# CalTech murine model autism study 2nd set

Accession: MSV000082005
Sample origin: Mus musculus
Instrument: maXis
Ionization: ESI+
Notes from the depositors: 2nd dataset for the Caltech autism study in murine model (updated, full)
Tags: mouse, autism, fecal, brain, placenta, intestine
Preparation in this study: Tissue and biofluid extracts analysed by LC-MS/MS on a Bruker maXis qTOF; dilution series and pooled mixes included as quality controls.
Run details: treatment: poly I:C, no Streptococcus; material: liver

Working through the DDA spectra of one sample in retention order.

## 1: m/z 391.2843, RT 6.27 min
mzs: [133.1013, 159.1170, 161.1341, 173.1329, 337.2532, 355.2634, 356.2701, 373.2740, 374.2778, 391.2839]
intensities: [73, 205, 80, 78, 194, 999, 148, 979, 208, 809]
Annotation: Composition C24H39O4+; not identified further. Class: Steroids and steroid derivatives. Confidence 1.00.
Peaks: 391.2839: C24H39O4+ (precursor); 373.2740: C24H37O3+ (H2O lost); 356.2701: C24H36O2+•; 355.2634: C24H35O2+ (2 H2O lost); 337.2532: C24H33O+ (3 H2O lost); 173.1329: C13H17+; 159.1170: C12H15+; 133.1013: C10H13+

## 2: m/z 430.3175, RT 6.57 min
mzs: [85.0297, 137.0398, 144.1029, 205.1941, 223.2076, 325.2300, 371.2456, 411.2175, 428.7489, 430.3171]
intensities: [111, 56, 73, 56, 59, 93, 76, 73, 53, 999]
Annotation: [M+H]+ of CAR 16:1;O2, C23H43NO6 (rule-based lipid annotation).
Peaks: 430.3171: C23H44NO6+ (precursor); 371.2456: C20H35O6+ (C3H9N lost); 223.2076: C15H27O+; 205.1941: C15H25+; 144.1029: C7H14NO2+; 85.0297: C4H5O2+

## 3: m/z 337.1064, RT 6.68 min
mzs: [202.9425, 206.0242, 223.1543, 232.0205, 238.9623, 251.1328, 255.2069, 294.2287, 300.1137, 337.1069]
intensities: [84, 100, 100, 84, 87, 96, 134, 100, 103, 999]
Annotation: Unknown.

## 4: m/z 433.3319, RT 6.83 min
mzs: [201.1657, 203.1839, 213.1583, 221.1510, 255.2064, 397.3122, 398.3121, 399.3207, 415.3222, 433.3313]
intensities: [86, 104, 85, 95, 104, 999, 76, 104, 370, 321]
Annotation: Composition C27H45O4+; not identified further. Confidence 1.00.
Peaks: 433.3313: C27H45O4+ (precursor); 415.3222: C27H43O3+ (H2O lost); 397.3122: C27H41O2+ (2 H2O lost); 201.1657: C15H21+

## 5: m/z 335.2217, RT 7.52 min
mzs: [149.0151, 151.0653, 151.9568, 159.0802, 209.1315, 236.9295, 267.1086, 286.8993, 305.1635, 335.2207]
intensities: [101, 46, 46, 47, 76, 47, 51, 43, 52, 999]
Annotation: No annotation.

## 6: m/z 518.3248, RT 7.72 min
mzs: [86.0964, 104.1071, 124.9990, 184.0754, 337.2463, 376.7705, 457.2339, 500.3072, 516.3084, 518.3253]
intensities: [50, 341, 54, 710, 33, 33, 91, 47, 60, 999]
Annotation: Lipid: LPC 18:3 (C26H48NO7P, [M+H]+).
Peaks: 518.3253: C26H49NO7P+ (precursor); 184.0754: C12H10NO+; 124.9990: C2H6O4P+; 104.1071: C5H14NO+; 86.0964: C5H12N+

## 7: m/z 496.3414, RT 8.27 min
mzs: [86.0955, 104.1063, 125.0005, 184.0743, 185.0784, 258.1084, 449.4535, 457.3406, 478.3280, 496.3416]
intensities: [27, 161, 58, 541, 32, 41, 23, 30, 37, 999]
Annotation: Level 3: LPC 16:0 | C24H50NO7P | [M+H]+.
Peaks: 496.3416: C24H51NO7P+ (precursor); 478.3280: C24H49NO6P+ (H2O lost); 184.0743: C5H15NO4P+; 125.0005: C2H6O4P+; 104.1063: C5H14NO+; 86.0955: C5H12N+

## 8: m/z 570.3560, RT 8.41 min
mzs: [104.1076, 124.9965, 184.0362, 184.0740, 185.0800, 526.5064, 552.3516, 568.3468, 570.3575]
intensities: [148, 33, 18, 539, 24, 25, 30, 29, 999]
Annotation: LPC 22:5, C30H52NO7P, [M+H]+; lysophosphatidylcholine by its class-specific fragments.
Peaks: 570.3575: C30H53NO7P+ (precursor); 184.0740: C5H15NO4P+; 104.1076: C5H14NO+

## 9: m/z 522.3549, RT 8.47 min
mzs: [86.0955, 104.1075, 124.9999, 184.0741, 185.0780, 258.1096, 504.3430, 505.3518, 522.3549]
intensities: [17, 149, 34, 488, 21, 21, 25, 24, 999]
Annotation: Fragments are those of a lysophosphatidylcholine. Mass fits LPC 18:1, C26H52NO7P, as [M+H]+.
Peaks: 522.3549: C26H53NO7P+ (precursor); 504.3430: C26H51NO6P+ (H2O lost); 258.1096: C8H21NO6P+; 184.0741: C5H15NO4P+; 124.9999: C2H6O4P+; 104.1075: C5H14NO+

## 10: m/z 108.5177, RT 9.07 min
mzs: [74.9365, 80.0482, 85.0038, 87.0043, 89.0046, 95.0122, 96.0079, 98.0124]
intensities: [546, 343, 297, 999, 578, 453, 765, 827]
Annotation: No confident match or formula.

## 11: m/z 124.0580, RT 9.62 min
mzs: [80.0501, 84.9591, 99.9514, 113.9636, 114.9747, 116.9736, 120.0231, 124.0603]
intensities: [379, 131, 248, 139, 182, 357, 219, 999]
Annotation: Unassigned.

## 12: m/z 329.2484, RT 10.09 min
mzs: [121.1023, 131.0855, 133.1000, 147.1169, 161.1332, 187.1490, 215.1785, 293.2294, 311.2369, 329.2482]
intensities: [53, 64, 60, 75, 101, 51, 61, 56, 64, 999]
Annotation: Composition C22H33O2+; not identified further. Confidence 1.00.
Peaks: 329.2482: C22H33O2+ (precursor); 311.2369: C22H31O+ (H2O lost); 215.1785: C16H23+ (C6H10O2 lost); 187.1490: C14H19+ (C8H14O2 lost); 161.1332: C12H17+ (C10H16O2 lost); 147.1169: C11H15+ (C11H18O2 lost); 131.0855: C10H11+ (C12H22O2 lost); 121.1023: C9H13+

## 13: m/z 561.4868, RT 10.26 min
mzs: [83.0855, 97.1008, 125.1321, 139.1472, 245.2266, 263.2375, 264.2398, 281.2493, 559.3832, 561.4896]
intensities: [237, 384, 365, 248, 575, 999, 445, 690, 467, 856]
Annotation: Composition C36H65O4+; not identified further. Class: Fatty Acyls. Confidence 1.00.
Peaks: 561.4896: C36H65O4+ (precursor); 281.2493: C18H33O2+; 263.2375: C18H31O+; 245.2266: C18H29+; 139.1472: C10H19+; 125.1321: C9H17+; 97.1008: C7H13+; 83.0855: C6H11+

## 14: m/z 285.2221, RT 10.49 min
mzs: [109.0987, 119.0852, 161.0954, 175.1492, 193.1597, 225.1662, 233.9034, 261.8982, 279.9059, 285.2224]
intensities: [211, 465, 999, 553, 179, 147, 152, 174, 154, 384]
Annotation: Composition C20H29O+; not identified further. Confidence 0.94.
Ranked candidates for C20H28O [M+H]+: Coronarin E, C=C1CCC2C(C)(C)CCCC2(C)C1C=Cc1ccoc1 (0.14); C=CC1(C)CCC2(C)C(CCC3(C)C(=C)C(=O)C=CC32)C1 (0.08); CC1CC2C3CCC4=CC(=O)CCC4(C)C3=CCC2(C)C1 (0.05); none of these (0.73)
Peaks: 285.2224: C20H29O+ (precursor); 193.1597: C13H21O+ (C7H8 lost); 175.1492: C13H19+ (C7H10O lost); 161.0954: C11H13O+ (C9H16 lost); 119.0852: C9H11+ (C11H18O lost)

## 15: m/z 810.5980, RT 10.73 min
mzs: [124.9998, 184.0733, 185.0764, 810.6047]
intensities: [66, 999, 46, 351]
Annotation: PC 38:4, C46H84NO8P, [M+H]+; phosphatidylcholine by its class-specific fragments.
Peaks: 810.6047: C46H85NO8P+ (precursor); 184.0733: C5H15NO4P+; 124.9998: C2H6O4P+

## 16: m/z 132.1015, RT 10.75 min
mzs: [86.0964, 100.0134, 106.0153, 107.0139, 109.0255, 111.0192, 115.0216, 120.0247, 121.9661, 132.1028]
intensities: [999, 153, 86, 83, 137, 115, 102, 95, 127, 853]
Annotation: Likely formula C6H13NO2 ([M+H]+, ion C6H14NO2+). Class: Carboxylic acids and derivatives. Confidence 0.91.
Peaks: 132.1028: C6H14NO2+ (precursor); 86.0964: C5H12N+ (CH2O2 lost)

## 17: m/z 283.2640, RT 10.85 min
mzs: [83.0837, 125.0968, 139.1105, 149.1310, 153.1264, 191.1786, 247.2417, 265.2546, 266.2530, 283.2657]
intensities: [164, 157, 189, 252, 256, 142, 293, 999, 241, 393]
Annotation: Composition C18H35O2+; not identified further. Class: Fatty Acyls. Confidence 1.00.
Peaks: 283.2657: C18H35O2+ (precursor); 265.2546: C18H33O+ (H2O lost); 247.2417: C18H31+ (2 H2O lost); 153.1264: C10H17O+ (C8H18O lost); 125.0968: C8H13O+ (C10H22O lost)

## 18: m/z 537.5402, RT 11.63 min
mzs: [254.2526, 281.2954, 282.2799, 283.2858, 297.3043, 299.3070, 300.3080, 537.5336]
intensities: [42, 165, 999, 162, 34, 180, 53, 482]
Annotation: Likely formula C34H68N2O2 ([M+H]+, ion C34H69N2O2+). Class: Fatty Acyls. Confidence 0.96.
Ranked candidates for C34H68N2O2 [M+H]+: N-[2-(hexadecanoylamino)ethyl]hexadecanamide, CCCCCCCCCCCCCCCC(=O)NCCNC(=O)CCCCCCCCCCCCCCC (0.56); none of these (0.44)
Peaks: 537.5336: C34H69N2O2+ (precursor); 299.3070: C18H39N2O+; 282.2799: C18H36NO+; 281.2954: C18H37N2+

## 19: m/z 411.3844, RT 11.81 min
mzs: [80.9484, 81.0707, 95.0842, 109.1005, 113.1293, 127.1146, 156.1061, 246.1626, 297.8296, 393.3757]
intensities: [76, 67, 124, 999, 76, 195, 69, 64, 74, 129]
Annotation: Composition C26H51O3+; not identified further. Confidence 0.94.
Ranked candidates for C26H50O3 [M+H]+: 4-(oxolan-2-yl)butan-2-yl octadecanoate, CCCCCCCCCCCCCCCCCC(=O)OC(C)CCC1CCCO1 (0.14); octyl (Z,12R)-12-hydroxyoctadec-9-enoate, CCCCCCCCOC(=O)CCCCCCCC=CCC(O)CCCCCC (0.04); none of these (0.82)
Peaks: 393.3757: C26H49O2+ (H2O lost); 109.1005: C8H13+; 81.0707: C6H9+

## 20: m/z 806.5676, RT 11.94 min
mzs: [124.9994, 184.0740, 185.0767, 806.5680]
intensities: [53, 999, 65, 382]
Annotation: Likely formula C46H80NO8P ([M+H]+, ion C46H81NO8P+). Class: Glycerophospholipids. Confidence 0.94.
Peaks: 806.5680: C46H81NO8P+ (precursor); 184.0740: C5H15NO4P+; 124.9994: C2H6O4P+

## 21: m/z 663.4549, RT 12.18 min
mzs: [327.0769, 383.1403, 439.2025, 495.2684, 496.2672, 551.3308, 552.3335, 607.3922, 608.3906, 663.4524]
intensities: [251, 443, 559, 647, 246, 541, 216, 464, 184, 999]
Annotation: Putatively Tris(2,4-di-tert-butylphenyl)phosphate (C42H63O4P, [M+H]+): CC(C)(C)c1ccc(OP(=O)(Oc2ccc(C(C)(C)C)cc2C(C)(C)C)Oc2ccc(C(C)(C)C)cc2C(C)(C)C)c(C(C)(C)C)c1. (Organic acids and derivatives > Organic phosphoric acids and derivatives).
Peaks: 663.4524: C42H64O4P+ (precursor); 607.3922: C38H56O4P+ (C4H8 lost); 551.3308: C34H48O4P+ (C8H16 lost); 495.2684: C30H40O4P+ (C12H24 lost); 439.2025: C26H32O4P+; 383.1403: C22H24O4P+; 327.0769: C18H16O4P+
